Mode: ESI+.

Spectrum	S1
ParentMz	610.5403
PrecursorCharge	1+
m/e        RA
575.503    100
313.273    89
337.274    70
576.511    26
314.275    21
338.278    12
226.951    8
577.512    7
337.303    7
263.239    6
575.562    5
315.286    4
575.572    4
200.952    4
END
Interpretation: Level 3: C37H68O5 | [M+NH4]+ | DG 16:0_18:2 or isomer. Class: diacylglycerol. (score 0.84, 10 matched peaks). RT = 214 s.
Assigned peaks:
  575.503 C37H67O4+ loss of H2O + NH3
  337.274 C21H37O3+
  315.286 C19H39O3+
  313.273 C19H37O3+
  263.239 C18H31O+
